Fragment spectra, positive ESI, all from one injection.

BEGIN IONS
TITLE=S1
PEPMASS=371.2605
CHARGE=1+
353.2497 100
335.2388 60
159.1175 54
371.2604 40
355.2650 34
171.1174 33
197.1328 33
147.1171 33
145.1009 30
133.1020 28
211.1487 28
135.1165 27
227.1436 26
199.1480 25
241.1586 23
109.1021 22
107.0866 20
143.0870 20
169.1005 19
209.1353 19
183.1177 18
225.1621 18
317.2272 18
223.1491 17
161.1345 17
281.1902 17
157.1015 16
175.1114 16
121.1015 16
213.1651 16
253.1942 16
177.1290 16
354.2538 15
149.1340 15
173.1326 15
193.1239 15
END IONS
Composition C24H35O3+; not identified further. Class: Steroids and steroid derivatives. May be an in-source fragment. Estimated probability 1.00. Retention 294 s.
Peak assignments: 371.2604: precursor; 353.2497: C24H33O2+; 335.2388: C24H31O+; 317.2272: C24H29+; 281.1902: C20H25O+; 253.1942: C19H25+; 241.1586: C17H21O+; 227.1436: C16H19O+; 223.1491: C17H19+; 213.1651: C16H21+; 211.1487: C16H19+; 199.1480: C15H19+; 197.1328: C15H17+; 193.1239: C12H17O2+; 183.1177: C14H15+; 177.1290: C12H17O+; 175.1114: C12H15O+; 173.1326: C13H17+; 171.1174: C13H15+; 169.1005: C13H13+; 159.1175: C12H15+; 157.1015: C12H13+; 149.1340: C11H17+; 147.1171: C11H15+; 145.1009: C11H13+; 143.0870: C11H11+; 135.1165: C10H15+; 133.1020: C10H13+; 121.1015: C9H13+; 109.1021: C8H13+; 107.0866: C8H11+

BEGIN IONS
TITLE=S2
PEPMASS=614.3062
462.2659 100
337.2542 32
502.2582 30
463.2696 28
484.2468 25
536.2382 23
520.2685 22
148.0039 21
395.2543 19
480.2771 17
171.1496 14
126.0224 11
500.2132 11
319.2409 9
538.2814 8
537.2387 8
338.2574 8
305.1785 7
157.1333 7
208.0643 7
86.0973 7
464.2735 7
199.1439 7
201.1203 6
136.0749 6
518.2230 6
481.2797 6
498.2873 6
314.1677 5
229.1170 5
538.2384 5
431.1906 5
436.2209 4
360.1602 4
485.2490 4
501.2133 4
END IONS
Not annotated. Retention 230 s.

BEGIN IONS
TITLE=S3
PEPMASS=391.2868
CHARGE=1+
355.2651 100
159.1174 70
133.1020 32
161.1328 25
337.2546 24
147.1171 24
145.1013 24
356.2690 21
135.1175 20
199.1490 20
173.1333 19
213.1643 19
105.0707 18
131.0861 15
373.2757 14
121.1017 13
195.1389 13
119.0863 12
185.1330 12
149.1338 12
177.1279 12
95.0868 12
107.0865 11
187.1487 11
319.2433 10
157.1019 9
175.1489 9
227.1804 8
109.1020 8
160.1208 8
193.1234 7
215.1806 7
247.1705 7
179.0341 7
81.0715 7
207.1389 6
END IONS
Composition C24H39O4+; not identified further. Class: Steroids and steroid derivatives. Estimated probability 1.00. Retention 298 s.
Peak assignments: 373.2757: C24H37O3+; 355.2651: C24H35O2+; 337.2546: C24H33O+; 319.2433: C24H31+; 247.1705: C16H23O2+; 227.1804: C17H23+; 215.1806: C16H23+; 213.1643: C16H21+; 207.1389: C13H19O2+; 199.1490: C15H19+; 195.1389: C12H19O2+; 193.1234: C12H17O2+; 187.1487: C14H19+; 185.1330: C14H17+; 179.0341: C9H7O4+; 177.1279: C12H17O+; 175.1489: C13H19+; 173.1333: C13H17+; 161.1328: C12H17+; 159.1174: C12H15+; 157.1019: C12H13+; 149.1338: C11H17+; 147.1171: C11H15+; 145.1013: C11H13+; 135.1175: C10H15+; 133.1020: C10H13+; 131.0861: C10H11+; 121.1017: C9H13+; 119.0863: C9H11+; 109.1020: C8H13+; 107.0865: C8H11+; 105.0707: C8H9+; 95.0868: C7H11+

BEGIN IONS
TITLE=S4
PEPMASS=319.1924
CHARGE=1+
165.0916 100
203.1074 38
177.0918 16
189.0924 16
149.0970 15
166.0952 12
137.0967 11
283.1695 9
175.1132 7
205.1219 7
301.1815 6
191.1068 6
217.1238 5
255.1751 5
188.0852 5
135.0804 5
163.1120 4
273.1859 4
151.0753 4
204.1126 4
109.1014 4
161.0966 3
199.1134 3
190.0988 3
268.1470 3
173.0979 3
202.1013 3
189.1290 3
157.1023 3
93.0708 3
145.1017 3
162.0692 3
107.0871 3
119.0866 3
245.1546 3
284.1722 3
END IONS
Ion C19H27O4+, likely [M+H]+ of C19H26O4; structure open. Estimated probability 0.95. Retention 312 s.
Peak assignments: 301.1815: C19H25O3+; 283.1695: C19H23O2+; 273.1859: C18H25O2+; 255.1751: C18H23O+; 217.1238: C14H17O2+; 205.1219: C13H17O2+; 203.1074: C13H15O2+; 191.1068: C12H15O2+; 189.0924: C12H13O2+; 177.0918: C11H13O2+; 175.1132: C12H15O+; 165.0916: C10H13O2+; 163.1120: C11H15O+; 151.0753: C9H11O2+; 149.0970: C10H13O+; 137.0967: C9H13O+; 135.0804: C9H11O+

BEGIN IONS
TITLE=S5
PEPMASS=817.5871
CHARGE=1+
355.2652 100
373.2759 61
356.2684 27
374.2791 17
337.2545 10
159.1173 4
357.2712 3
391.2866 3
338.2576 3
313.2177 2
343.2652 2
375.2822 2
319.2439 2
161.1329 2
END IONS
Composition C48H81O10+; not identified further. Class: Steroids and steroid derivatives. Estimated probability 1.00. Retention 287 s.
Chance of each structure for C24H40O5 [2M+H]+: cholic acid, CC(CCC(=O)O)C1CCC2C3C(O)CC4CC(O)CCC4(C)C3CC(O)C12C, p=30%; not listed, p=70%
Peak assignments: 373.2759: C24H37O3+; 355.2652: C24H35O2+; 337.2545: C24H33O+

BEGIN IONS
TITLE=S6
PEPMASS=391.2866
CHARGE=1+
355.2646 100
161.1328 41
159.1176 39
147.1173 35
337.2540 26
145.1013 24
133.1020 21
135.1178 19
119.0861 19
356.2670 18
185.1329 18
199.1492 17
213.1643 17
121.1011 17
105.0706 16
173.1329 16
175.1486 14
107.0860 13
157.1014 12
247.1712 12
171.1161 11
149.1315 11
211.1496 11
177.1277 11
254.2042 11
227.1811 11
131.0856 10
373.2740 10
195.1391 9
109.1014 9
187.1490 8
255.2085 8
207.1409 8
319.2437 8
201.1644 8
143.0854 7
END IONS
Ion C24H39O4+, likely [M+H]+ of C24H38O4; structure open. Class: Steroids and steroid derivatives. Estimated probability 0.81. Retention 289 s.
Chance of each structure: CC(CCC(=O)O)C1CCC2C3CC(=O)C4CC(O)CCC4(C)C3CCC12C as [M+H]+, p=16%; 3beta,7beta-Dihydroxychol-5-en-24-oic Acid, CC(CCC(=O)O)C1CCC2C3C(O)C=C4CC(O)CCC4(C)C3CCC12C as [M+H]+, p=6%; Muricholic acid, CC(CCC(=O)O)C1CCC2C3C(O)C(O)C4CC(O)CCC4(C)C3CCC12C as [M+H-H2O]+, p=4%; 12alpha-hydroxy-3-oxo-5beta-cholan-24-oate, CC(CCC(=O)O)C1CCC2C3CCC4CC(=O)CCC4(C)C3CC(O)C12C as [M+H]+, p=4%; not listed, p=70%
Peak assignments: 373.2740: C24H37O3+; 355.2646: C24H35O2+; 337.2540: C24H33O+; 319.2437: C24H31+; 254.2042: C19H26+•; 247.1712: C16H23O2+; 227.1811: C17H23+; 213.1643: C16H21+; 211.1496: C16H19+; 201.1644: C15H21+; 199.1492: C15H19+; 195.1391: C12H19O2+; 187.1490: C14H19+; 185.1329: C14H17+; 177.1277: C12H17O+; 175.1486: C13H19+; 173.1329: C13H17+; 171.1161: C13H15+; 161.1328: C12H17+; 159.1176: C12H15+; 157.1014: C12H13+; 147.1173: C11H15+; 145.1013: C11H13+; 143.0854: C11H11+; 135.1178: C10H15+; 133.1020: C10H13+; 131.0856: C10H11+; 121.1011: C9H13+; 119.0861: C9H11+; 109.1014: C8H13+; 107.0860: C8H11+; 105.0706: C8H9+

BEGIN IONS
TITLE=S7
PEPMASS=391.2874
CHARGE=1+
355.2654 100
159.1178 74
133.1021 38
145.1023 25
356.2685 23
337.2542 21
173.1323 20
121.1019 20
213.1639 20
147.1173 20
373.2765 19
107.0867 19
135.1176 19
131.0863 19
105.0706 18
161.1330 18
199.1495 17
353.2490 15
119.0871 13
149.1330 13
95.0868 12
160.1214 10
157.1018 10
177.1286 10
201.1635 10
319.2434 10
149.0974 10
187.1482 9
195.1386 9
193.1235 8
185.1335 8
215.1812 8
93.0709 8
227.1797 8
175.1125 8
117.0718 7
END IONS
Ion C24H39O4+, likely [M+H]+ of C24H38O4; structure open. Class: Steroids and steroid derivatives. Estimated probability 0.79. Retention 329 s.
Chance of each structure: CC(CCC(=O)O)C1CCC2C3CC(=O)C4CC(O)CCC4(C)C3CCC12C as [M+H]+, p=16%; 3beta,7beta-Dihydroxychol-5-en-24-oic Acid, CC(CCC(=O)O)C1CCC2C3C(O)C=C4CC(O)CCC4(C)C3CCC12C as [M+H]+, p=6%; Muricholic acid, CC(CCC(=O)O)C1CCC2C3C(O)C(O)C4CC(O)CCC4(C)C3CCC12C as [M+H-H2O]+, p=4%; 12alpha-hydroxy-3-oxo-5beta-cholan-24-oate, CC(CCC(=O)O)C1CCC2C3CCC4CC(=O)CCC4(C)C3CC(O)C12C as [M+H]+, p=4%; not listed, p=70%
Peak assignments: 373.2765: C24H37O3+; 355.2654: C24H35O2+; 337.2542: C24H33O+; 319.2434: C24H31+; 227.1797: C17H23+; 215.1812: C16H23+; 213.1639: C16H21+; 201.1635: C15H21+; 199.1495: C15H19+; 195.1386: C12H19O2+; 193.1235: C12H17O2+; 187.1482: C14H19+; 185.1335: C14H17+; 177.1286: C12H17O+; 175.1125: C12H15O+; 173.1323: C13H17+; 161.1330: C12H17+; 159.1178: C12H15+; 157.1018: C12H13+; 149.1330: C11H17+; 149.0974: C10H13O+; 147.1173: C11H15+; 145.1023: C11H13+; 135.1176: C10H15+; 133.1021: C10H13+; 131.0863: C10H11+; 121.1019: C9H13+; 107.0867: C8H11+; 105.0706: C8H9+; 95.0868: C7H11+; 93.0709: C7H9+

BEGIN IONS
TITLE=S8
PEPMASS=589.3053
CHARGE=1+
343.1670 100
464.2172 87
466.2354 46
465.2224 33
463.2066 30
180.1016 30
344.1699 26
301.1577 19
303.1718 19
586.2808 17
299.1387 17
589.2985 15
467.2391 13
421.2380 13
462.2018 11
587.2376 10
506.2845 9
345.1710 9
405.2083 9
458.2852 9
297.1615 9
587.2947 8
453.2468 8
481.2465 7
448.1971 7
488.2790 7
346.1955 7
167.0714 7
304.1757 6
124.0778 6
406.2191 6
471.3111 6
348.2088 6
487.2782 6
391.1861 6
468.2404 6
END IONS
Ion C33H41N4O6+, likely [M+H]+ of C33H40N4O6; structure open. Class: Tetrapyrroles and derivatives. Estimated probability 0.93. Retention 281 s.
Chance of each structure for C33H40N4O6 [M+H]+: C=CC1=C(C)C(CC2=NC(=Cc3[nH]c(CC4NC(=O)C(C)=C4CC)c(C)c3CCC(=O)O)C(CCC(=O)O)=C2C)NC1=O, p=50%; not listed, p=50%
Peak assignments: 471.3111: C30H39N4O+; 466.2354: C26H32N3O5+; 464.2172: C26H30N3O5+; 462.2018: C26H28N3O5+; 453.2468: C31H33O3+; 406.2191: C29H28NO+; 405.2083: C26H29O4+; 391.1861: C20H27N2O6+; 348.2088: C22H26N3O+; 343.1670: C19H23N2O4+; 303.1718: C17H23N2O3+; 299.1387: C17H19N2O3+; 297.1615: C18H21N2O2+; 180.1016: C10H14NO2+; 167.0714: C9H11O3+

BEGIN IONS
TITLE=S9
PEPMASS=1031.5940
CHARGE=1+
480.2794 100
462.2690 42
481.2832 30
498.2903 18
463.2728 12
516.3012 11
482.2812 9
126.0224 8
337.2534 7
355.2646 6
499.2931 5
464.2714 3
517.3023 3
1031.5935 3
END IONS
Composition C52H91N2O14S2+; not identified further. Class: Steroids and steroid derivatives. Estimated probability 1.00. Retention 237 s.
Chance of each structure for C26H45NO7S [2M+H]+: taurohyocholic acid, CC(CCC(=O)NCCS(=O)(=O)O)C1CCC2C3C(O)C(O)C4CC(O)CCC4(C)C3CCC12C, p=30%; not listed, p=70%
Peak assignments: 1031.5935: precursor; 355.2646: C24H35O2+; 126.0224: C2H8NO3S+

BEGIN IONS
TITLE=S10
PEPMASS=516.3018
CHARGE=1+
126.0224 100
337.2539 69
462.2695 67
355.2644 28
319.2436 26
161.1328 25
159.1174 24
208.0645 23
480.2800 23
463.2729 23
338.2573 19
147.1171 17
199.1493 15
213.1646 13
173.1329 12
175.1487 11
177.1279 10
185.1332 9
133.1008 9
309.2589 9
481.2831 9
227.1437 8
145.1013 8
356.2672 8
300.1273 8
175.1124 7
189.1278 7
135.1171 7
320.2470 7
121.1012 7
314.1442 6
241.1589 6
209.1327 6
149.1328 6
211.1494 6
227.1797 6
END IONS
Ion C26H46NO7S+, likely [M+H]+ of C26H45NO7S; structure open. Class: Steroids and steroid derivatives. Estimated probability 0.99. Retention 238 s.
Chance of each structure for C26H45NO7S [M+H]+: taurohyocholic acid, CC(CCC(=O)NCCS(=O)(=O)O)C1CCC2C3C(O)C(O)C4CC(O)CCC4(C)C3CCC12C, p=30%; CC(CCC(=O)NCCS(=O)(=O)O)C1CCC2C3(O)CCC4CC(O)CCC4(C)C3CC(O)C12C, p=5%; CC(CCC(=O)NCCS(=O)(=O)O)C1CCC2C3CC(O)C4CC(O)CCC4(C)C3CC(O)C12C, p=3%; not listed, p=62%
Peak assignments: 480.2800: C26H42NO5S+; 462.2695: C26H40NO4S+; 355.2644: C24H35O2+; 337.2539: C24H33O+; 319.2436: C24H31+; 314.1442: C15H24NO4S+; 309.2589: C23H33+; 300.1273: C14H22NO4S+; 241.1589: C17H21O+; 227.1797: C17H23+; 227.1437: C16H19O+; 213.1646: C16H21+; 211.1494: C16H19+; 209.1327: C16H17+; 208.0645: C7H14NO4S+; 199.1493: C15H19+; 189.1278: C13H17O+; 185.1332: C14H17+; 177.1279: C12H17O+; 175.1487: C13H19+; 175.1124: C12H15O+; 173.1329: C13H17+; 161.1328: C12H17+; 159.1174: C12H15+; 149.1328: C11H17+; 147.1171: C11H15+; 145.1013: C11H13+; 135.1171: C10H15+; 133.1008: C10H13+; 126.0224: C2H8NO3S+; 121.1012: C9H13+

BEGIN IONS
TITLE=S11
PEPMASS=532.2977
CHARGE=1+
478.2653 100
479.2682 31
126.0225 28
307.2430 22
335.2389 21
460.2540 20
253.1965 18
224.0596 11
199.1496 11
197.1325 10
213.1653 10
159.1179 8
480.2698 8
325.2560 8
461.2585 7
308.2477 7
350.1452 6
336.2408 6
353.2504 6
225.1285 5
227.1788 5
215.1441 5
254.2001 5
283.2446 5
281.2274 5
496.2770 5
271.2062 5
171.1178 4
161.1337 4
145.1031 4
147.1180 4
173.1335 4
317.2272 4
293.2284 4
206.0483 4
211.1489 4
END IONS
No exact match. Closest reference: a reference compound, CC(CCC(O)C(C)C(=O)NCCS(=O)(=O)O)C1CCC2C3C(O)CC4CC(O)CCC4(C)C3CC(O)C12C ([M+H]+ 574.3408), shifted by -42.0470 (-C3H6). That gives C26H45NO8S ([M+H]+). The formula is firmer than the structure. Retention 246 s.
Peak assignments: 496.2770: C26H42NO6S+; 478.2653: C26H40NO5S+; 460.2540: C26H38NO4S+; 307.2430: C23H31+; 281.2274: C21H29+; 253.1965: C19H25+; 227.1788: C17H23+; 225.1285: C16H17O+; 213.1653: C16H21+; 211.1489: C16H19+; 206.0483: C7H12NO4S+; 199.1496: C15H19+; 197.1325: C15H17+; 173.1335: C13H17+; 171.1178: C13H15+; 161.1337: C12H17+; 159.1179: C12H15+; 147.1180: C11H15+; 126.0225: C2H8NO3S+

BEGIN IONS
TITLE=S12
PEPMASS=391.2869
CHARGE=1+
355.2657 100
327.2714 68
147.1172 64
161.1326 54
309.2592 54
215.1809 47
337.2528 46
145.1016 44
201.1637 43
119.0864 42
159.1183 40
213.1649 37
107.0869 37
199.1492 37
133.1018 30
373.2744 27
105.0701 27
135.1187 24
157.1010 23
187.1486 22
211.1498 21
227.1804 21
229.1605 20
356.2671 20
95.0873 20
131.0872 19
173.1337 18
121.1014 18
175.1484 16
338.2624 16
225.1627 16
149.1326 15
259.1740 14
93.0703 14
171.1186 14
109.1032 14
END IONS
12-Ketolithocholic acid, C24H38O4, [M+H]+, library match (level 2). SMILES C(=O)(O)CCC(C)C1CCC2C3CCC4CC(O)CCC4(C)C3CC(=O)C12C. Belongs to Lipids and lipid-like molecules / Steroids and steroid derivatives. Retention 328 s.
Peak assignments: 373.2744: C24H37O3+; 355.2657: C24H35O2+; 337.2528: C24H33O+; 327.2714: C23H35O+; 309.2592: C23H33+; 229.1605: C16H21O+; 227.1804: C17H23+; 215.1809: C16H23+; 213.1649: C16H21+; 211.1498: C16H19+; 201.1637: C15H21+; 199.1492: C15H19+; 187.1486: C14H19+; 175.1484: C13H19+; 173.1337: C13H17+; 161.1326: C12H17+; 159.1183: C12H15+; 157.1010: C12H13+; 149.1326: C11H17+; 147.1172: C11H15+; 145.1016: C11H13+; 133.1018: C10H13+; 121.1014: C9H13+; 119.0864: C9H11+; 107.0869: C8H11+; 105.0701: C8H9+

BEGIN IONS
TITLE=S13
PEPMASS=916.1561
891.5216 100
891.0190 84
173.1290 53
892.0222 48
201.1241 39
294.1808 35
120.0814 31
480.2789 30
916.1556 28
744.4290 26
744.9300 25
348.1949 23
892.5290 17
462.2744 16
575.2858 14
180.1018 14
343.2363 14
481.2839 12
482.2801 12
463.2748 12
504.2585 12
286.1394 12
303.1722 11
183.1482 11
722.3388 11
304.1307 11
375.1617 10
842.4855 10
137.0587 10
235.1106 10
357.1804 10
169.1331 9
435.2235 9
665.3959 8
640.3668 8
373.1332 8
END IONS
Not annotated. Retention 240 s.

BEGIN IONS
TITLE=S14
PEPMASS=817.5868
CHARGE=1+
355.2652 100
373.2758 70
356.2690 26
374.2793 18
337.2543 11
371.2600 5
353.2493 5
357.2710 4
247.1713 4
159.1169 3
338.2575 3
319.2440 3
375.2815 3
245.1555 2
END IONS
Composition C48H81O10+; not identified further. Class: Steroids and steroid derivatives. Estimated probability 1.00. Retention 289 s.
Chance of each structure for C24H40O5 [2M+H]+: cholic acid, CC(CCC(=O)O)C1CCC2C3C(O)CC4CC(O)CCC4(C)C3CC(O)C12C, p=30%; not listed, p=70%
Peak assignments: 373.2758: C24H37O3+; 371.2600: C24H35O3+; 355.2652: C24H35O2+; 353.2493: C24H33O2+; 337.2543: C24H33O+

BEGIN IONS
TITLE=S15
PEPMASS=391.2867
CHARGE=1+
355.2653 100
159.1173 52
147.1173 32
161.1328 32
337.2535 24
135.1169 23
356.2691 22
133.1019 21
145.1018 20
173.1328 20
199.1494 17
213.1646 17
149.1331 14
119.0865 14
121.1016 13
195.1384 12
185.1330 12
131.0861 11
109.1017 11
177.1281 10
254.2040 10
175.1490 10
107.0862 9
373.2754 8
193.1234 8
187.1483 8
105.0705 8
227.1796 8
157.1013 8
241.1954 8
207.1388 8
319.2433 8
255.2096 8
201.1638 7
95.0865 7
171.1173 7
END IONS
Ion C24H39O4+, likely [M+H]+ of C24H38O4; structure open. Class: Steroids and steroid derivatives. Estimated probability 0.81. Retention 288 s.
Chance of each structure: CC(CCC(=O)O)C1CCC2C3CC(=O)C4CC(O)CCC4(C)C3CCC12C as [M+H]+, p=16%; 3beta,7beta-Dihydroxychol-5-en-24-oic Acid, CC(CCC(=O)O)C1CCC2C3C(O)C=C4CC(O)CCC4(C)C3CCC12C as [M+H]+, p=6%; Muricholic acid, CC(CCC(=O)O)C1CCC2C3C(O)C(O)C4CC(O)CCC4(C)C3CCC12C as [M+H-H2O]+, p=4%; 12alpha-hydroxy-3-oxo-5beta-cholan-24-oate, CC(CCC(=O)O)C1CCC2C3CCC4CC(=O)CCC4(C)C3CC(O)C12C as [M+H]+, p=4%; not listed, p=70%
Peak assignments: 373.2754: C24H37O3+; 355.2653: C24H35O2+; 337.2535: C24H33O+; 319.2433: C24H31+; 241.1954: C18H25+; 227.1796: C17H23+; 213.1646: C16H21+; 207.1388: C13H19O2+; 201.1638: C15H21+; 199.1494: C15H19+; 195.1384: C12H19O2+; 193.1234: C12H17O2+; 187.1483: C14H19+; 185.1330: C14H17+; 177.1281: C12H17O+; 175.1490: C13H19+; 173.1328: C13H17+; 171.1173: C13H15+; 161.1328: C12H17+; 159.1173: C12H15+; 157.1013: C12H13+; 149.1331: C11H17+; 147.1173: C11H15+; 145.1018: C11H13+; 135.1169: C10H15+; 133.1019: C10H13+; 131.0861: C10H11+; 121.1016: C9H13+; 119.0865: C9H11+; 109.1017: C8H13+; 107.0862: C8H11+; 105.0705: C8H9+; 95.0865: C7H11+

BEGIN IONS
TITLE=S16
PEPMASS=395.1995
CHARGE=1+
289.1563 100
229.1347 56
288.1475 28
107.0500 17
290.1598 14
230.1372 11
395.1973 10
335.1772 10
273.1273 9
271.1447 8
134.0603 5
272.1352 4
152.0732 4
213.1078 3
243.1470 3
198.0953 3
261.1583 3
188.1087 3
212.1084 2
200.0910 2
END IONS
Ion C23H27N2O4+, likely [M+H]+ of C23H26N2O4; structure open. Estimated probability 0.95. Retention 320 s.
Peak assignments: 395.1973: precursor; 335.1772: C21H23N2O2+; 289.1563: C16H21N2O3+; 288.1475: C16H20N2O3+•; 273.1273: C20H17O+; 271.1447: C16H19N2O2+; 229.1347: C14H17N2O+; 134.0603: C8H8NO+; 107.0500: C7H7O+

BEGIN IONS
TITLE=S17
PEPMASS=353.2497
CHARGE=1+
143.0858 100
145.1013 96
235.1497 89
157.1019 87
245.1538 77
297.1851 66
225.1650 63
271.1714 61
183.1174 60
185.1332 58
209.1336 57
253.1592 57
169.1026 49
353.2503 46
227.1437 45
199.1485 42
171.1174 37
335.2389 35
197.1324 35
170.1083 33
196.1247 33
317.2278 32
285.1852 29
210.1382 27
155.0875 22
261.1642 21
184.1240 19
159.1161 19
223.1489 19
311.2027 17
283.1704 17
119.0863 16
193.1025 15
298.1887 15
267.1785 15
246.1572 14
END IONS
Composition C24H33O2+; not identified further. Class: Steroids and steroid derivatives. May be an in-source fragment. Estimated probability 1.00. Retention 294 s.
Peak assignments: 353.2503: precursor; 335.2389: C24H31O+; 317.2278: C24H29+; 311.2027: C21H27O2+; 297.1851: C20H25O2+; 285.1852: C19H25O2+; 283.1704: C19H23O2+; 271.1714: C18H23O2+; 253.1592: C18H21O+; 245.1538: C16H21O2+; 235.1497: C18H19+; 227.1437: C16H19O+; 225.1650: C17H21+; 223.1489: C17H19+; 209.1336: C16H17+; 199.1485: C15H19+; 197.1324: C15H17+; 196.1247: C15H16+•; 193.1025: C15H13+; 185.1332: C14H17+; 184.1240: C14H16+•; 183.1174: C14H15+; 171.1174: C13H15+; 170.1083: C13H14+•; 169.1026: C13H13+; 157.1019: C12H13+; 145.1013: C11H13+; 143.0858: C11H11+; 119.0863: C9H11+

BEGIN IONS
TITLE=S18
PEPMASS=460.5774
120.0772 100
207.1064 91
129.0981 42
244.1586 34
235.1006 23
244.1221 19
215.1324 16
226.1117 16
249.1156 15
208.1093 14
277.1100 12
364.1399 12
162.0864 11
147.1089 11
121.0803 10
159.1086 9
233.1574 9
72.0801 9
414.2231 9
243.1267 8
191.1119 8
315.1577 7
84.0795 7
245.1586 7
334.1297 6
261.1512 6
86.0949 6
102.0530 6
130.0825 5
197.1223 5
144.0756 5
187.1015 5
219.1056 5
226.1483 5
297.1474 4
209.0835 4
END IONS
No confident match or formula. Retention 221 s.

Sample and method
Species: Mus musculus
MS platform: impact
Method: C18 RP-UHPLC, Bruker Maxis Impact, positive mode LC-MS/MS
